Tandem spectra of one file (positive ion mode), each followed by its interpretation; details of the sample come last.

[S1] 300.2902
85.0294 = 8 (C4H5O2+)
88.0715 = 21
107.0948 = 11
135.0889 = 10
228.9848 = 9
252.2754 = 19
255.1848 = 10
257.0144 = 9
264.2675 = 21 (C18H34N+ (loss of 2 H2O))
282.2826 = 100 (C18H36NO+ (loss of H2O))
283.1472 = 10
283.2823 = 28
288.6855 = 10
298.2816 = 10
Annotation: Composition C18H38NO2+; not identified further. Eluted at 3.6 min.

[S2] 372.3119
85.0289 = 29 (C4H5O2+)
123.1183 = 2 (C9H15+)
144.1006 = 4
177.0060 = 2
211.2092 = 1 (C14H27O+ (loss of C7H15NO3))
298.1280 = 1
298.7495 = 2
301.9994 = 2
313.2410 = 8 (C18H33O4+ (loss of C3H9N))
335.0147 = 1
343.0162 = 2
355.2422 = 1
359.0858 = 2
372.3121 = 100 (C21H42NO4+ precursor)
Annotation: Composition C21H42NO4+; not identified further. Class: Fatty Acyls. Eluted at 3.7 min.

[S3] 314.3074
100.0770 = 4 (C5H10NO+)
118.0869 = 3
149.0591 = 4
187.1134 = 2
295.2051 = 1
296.2967 = 72 (C19H38NO+ (loss of H2O))
297.2499 = 2
297.3013 = 12
298.3133 = 3
314.3072 = 100 (C19H40NO2+ precursor)
Annotation: C19H40NO2+; most likely C19H39NO2 as [M+H]+. No structure assigned. Eluted at 3.9 min.

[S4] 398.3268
85.0287 = 30 (C4H5O2+)
111.1211 = 3
121.1013 = 2 (C9H13+)
136.1281 = 3
144.1001 = 4
219.0469 = 3
219.2119 = 3 (C16H27+ (loss of C7H17NO4))
269.1805 = 5
339.2533 = 3 (C20H35O4+ (loss of C3H9N))
372.0402 = 3
376.7598 = 3
380.9943 = 2
396.2207 = 2
398.3269 = 100 (C23H44NO4+ precursor)
Annotation: Composition C23H44NO4+; not identified further. Class: Fatty Acyls. Eluted at 3.9 min.

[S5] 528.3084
88.0397 = 17 (C3H6NO2+)
106.0487 = 18 (C3H8NO3+)
242.2862 = 11 (C16H36N+)
339.2914 = 20 (C21H39O3+ (loss of C6H8NO4P))
340.2921 = 24
341.2947 = 14
356.2932 = 14
387.2873 = 24
420.2630 = 10
430.2043 = 12 (C20H33NO7P+ (loss of C7H14))
511.2977 = 11
525.3007 = 19
525.3768 = 14
528.3076 = 100 (C27H47NO7P+ precursor)
Annotation: [M+H]+ of LPE 22:5, C27H46NO7P (rule-based lipid annotation). The chain is known only by its carbons and double bonds. Eluted at 4.2 min.

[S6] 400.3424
85.0284 = 32 (C4H5O2+)
86.0319 = 5
144.1052 = 7
238.9972 = 2
239.2427 = 3
264.1407 = 2
285.1149 = 2
299.1748 = 3
331.2170 = 3
339.2286 = 6
341.2677 = 7 (C20H37O4+ (loss of C3H9N))
342.2669 = 4 (C19H36NO4+ (loss of C4H10))
398.2132 = 2
400.3440 = 100 (C23H46NO4+ precursor)
Annotation: Composition C23H46NO4+; not identified further. Class: Fatty Acyls. Eluted at 4.5 min.

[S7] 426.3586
83.0831 = 1
85.0287 = 16 (C4H5O2+)
86.0329 = 1
95.0852 = 1 (C7H11+)
144.0975 = 1
163.1298 = 1
177.1665 = 3 (C13H21+)
265.2572 = 1 (C18H33O+ (loss of C7H15NO3))
282.9251 = 1
283.1882 = 1
313.2112 = 1
314.2028 = 1
367.2883 = 3 (C22H39O4+ (loss of C3H9N))
426.3593 = 100 (C25H48NO4+ precursor)
Annotation: Composition C25H48NO4+; not identified further. Eluted at 4.8 min.

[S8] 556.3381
181.0972 = 7
320.9903 = 7
341.2985 = 7
358.3579 = 7
378.9630 = 7
385.3280 = 6
415.3199 = 60 (C27H43O3+ (loss of C2H8NO4P))
416.3270 = 9 (C23H47NO3P+ (loss of C6H4O4))
435.2431 = 7
482.7411 = 7
494.2487 = 7
538.3327 = 23 (C29H49NO6P+ (loss of H2O))
554.3160 = 7
556.3414 = 100 (C29H51NO7P+ precursor)
Annotation: lysophosphatidylethanolamine; LPE 24:5; C29H50NO7P; [M+H]+. Double-bond position and branching are not determined. Eluted at 4.8 min.

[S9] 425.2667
112.9986 = 20 (CH6O4P+)
169.0040 = 5 (C7H6O3P+)
169.0275 = 100
187.0377 = 7 (C4H12O6P+)
239.1423 = 6 (C10H24O4P+ (loss of C10H18O3))
257.2481 = 7 (C16H33O2+ (loss of C4H9O5P))
313.2750 = 81 (C19H37O3+ (loss of CH5O4P))
314.2819 = 15
331.2206 = 8
339.2235 = 8
345.2259 = 6
407.2575 = 59 (C20H40O6P+ (loss of H2O))
407.3591 = 11
408.2549 = 10
Annotation: C20H42O7P+; most likely C20H41O7P as [M+H]+. No structure assigned. Eluted at 5.2 min.
Candidates for C20H41O7P [M+H]+, with the chance of each: CCCCCCCCCCCCCCCC(=O)OCC(O)COP(=O)(O)OC (0.51) | CCCCCCCCCCCCCCCC(=O)OC(CO)COP(=O)(O)OC (in silico) (0.04) | not listed (0.45)

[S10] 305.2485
107.0867 = 9 (C8H11+ (loss of C12H22O2))
117.0716 = 9 (C9H9+ (loss of C11H24O2))
119.0852 = 14 (C9H11+ (loss of C11H22O2))
123.1173 = 11 (C9H15+ (loss of C11H18O2))
133.1032 = 10 (C10H13+ (loss of C10H20O2))
135.0821 = 7 (C9H11O+ (loss of C11H22O))
137.1304 = 12
161.1312 = 9
191.1796 = 9 (C14H23+ (loss of C6H10O2))
193.1239 = 8 (C12H17O2+ (loss of C8H16))
221.1536 = 19 (C14H21O2+ (loss of C6H12))
235.1711 = 16 (C15H23O2+ (loss of C5H10))
287.2410 = 7 (C20H31O+ (loss of H2O))
305.2490 = 100 (C20H33O2+ precursor)
Annotation: Composition C20H33O2+; not identified further. Eluted at 6.6 min.

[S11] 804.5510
86.0966 = 3
125.0004 = 3
146.9827 = 13 (C2H5NaO4P+)
184.0745 = 100
185.0774 = 3
274.0765 = 2
599.5059 = 3
621.4876 = 14
622.4846 = 8
623.4960 = 2
745.4796 = 12 (C41H71NaO8P+ (loss of C3H9N))
746.4937 = 5
804.5537 = 51 (C44H80NNaO8P+ precursor)
Annotation: Composition C44H80NNaO8P+; not identified further. Eluted at 7.3 min.

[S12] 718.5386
129.1039 = 4
184.0750 = 47
185.0763 = 4
239.2408 = 5 (C16H31O+)
265.2583 = 5
266.2646 = 4
292.1008 = 5
311.1920 = 4
549.4995 = 4 (C32H70O4P+ (loss of C7H7NO4))
577.5217 = 100 (C37H69O4+ (loss of C2H8NO4P))
578.5250 = 44
579.5277 = 5
716.5620 = 4
718.5369 = 35 (C39H77NO8P+ precursor)
Annotation: Composition C39H77NO8P+; not identified further. Class: Glycerophospholipids. Eluted at 7.4 min.

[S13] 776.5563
93.0709 = 4
125.0012 = 5 (C2H6O4P+)
184.0744 = 100 (C5H15NO4P+)
385.2757 = 39
386.2793 = 10
387.2807 = 4
392.2878 = 16
478.3307 = 6 (C24H49NO6P+)
577.5201 = 4
599.5092 = 5 (C39H67O4+ (loss of C6H12NO3P))
635.5465 = 6 (C43H71O3+ (loss of C2H8NO4P))
636.5476 = 12 (C39H75NO3P+ (loss of C6H4O4))
774.5338 = 7
776.5564 = 24 (C45H79NO7P+ precursor)
Annotation: Composition C45H79NO7P+; not identified further. Class: Glycerophospholipids. Eluted at 7.5 min.

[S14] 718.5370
149.1356 = 2
184.0758 = 9
239.2369 = 2
265.2496 = 4
282.2816 = 3
308.2921 = 3
313.2712 = 2
339.2882 = 2
577.4415 = 4
577.5208 = 100 (C37H69O4+ (loss of C2H8NO4P))
578.5259 = 37
579.5286 = 6
718.5380 = 43 (C39H77NO8P+ precursor)
Annotation: Composition C39H77NO8P+; not identified further. Class: Glycerophospholipids. Eluted at 7.7 min.

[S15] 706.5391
125.0010 = 4 (C2H6O4P+)
184.0750 = 100
185.0791 = 6
706.5381 = 39 (C38H77NO8P+ precursor)
Annotation: C38H77NO8P+; most likely C38H76NO8P as [M+H]+. No structure assigned. Class: Glycerophospholipids. Eluted at 7.8 min.

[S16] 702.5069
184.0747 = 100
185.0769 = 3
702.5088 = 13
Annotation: [M+H]+ of PC 30:2, C38H72NO8P (rule-based lipid annotation). Only the total of carbons and double bonds is known. Eluted at 9.3 min.

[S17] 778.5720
184.0749 = 100
185.0763 = 11
364.2763 = 4
385.2759 = 5
415.3199 = 12 (C27H43O3+)
416.3260 = 6
597.4827 = 5
637.5522 = 17
638.5619 = 5
639.5708 = 4
758.5752 = 5
775.5493 = 5
776.5723 = 17
778.5807 = 29 (C45H81NO7P+ precursor)
Annotation: Composition C45H81NO7P+; not identified further. Class: Glycerophospholipids. Eluted at 9.7 min.

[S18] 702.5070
86.0969 = 5 (C5H12N+)
125.0000 = 4 (C2H6O4P+)
184.0746 = 100
185.0749 = 5
698.4565 = 2
698.9514 = 8
699.4601 = 3
702.5085 = 45 (C38H73NO8P+ precursor)
Annotation: Level 3: PC 30:2 | C38H72NO8P | [M+H]+. Eluted at 9.7 min.

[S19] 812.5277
146.9828 = 9
184.0745 = 100 (C5H15NO4P+)
185.0771 = 6
385.2757 = 6
627.5330 = 21
628.5423 = 9 (C44H70NO+ (loss of C3H5O7P))
629.5534 = 12
671.5037 = 29
672.5152 = 19 (C41H71NO4P+ (loss of C6H4O4))
751.5312 = 8
808.5860 = 17
809.5900 = 14
810.6028 = 41
812.5237 = 48 (C47H75NO8P+ precursor)
Annotation: Composition C47H75NO8P+; not identified further. Eluted at 9.8 min.

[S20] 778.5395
125.0017 = 4 (C2H6O4P+)
184.0751 = 100
185.0793 = 7
415.3193 = 4
778.5414 = 39 (C44H77NO8P+ precursor)
Annotation: PC 36:6, C44H76NO8P, [M+H]+; phosphatidylcholine by its class-specific fragments. Sum composition; the individual chains are not resolved. Eluted at 10.0 min.

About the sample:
Organism: Mus musculus
MS platform: Bruker impact HD (Q-TOF)
Material: fetal brain
Time: embryonic day 17.5
Project: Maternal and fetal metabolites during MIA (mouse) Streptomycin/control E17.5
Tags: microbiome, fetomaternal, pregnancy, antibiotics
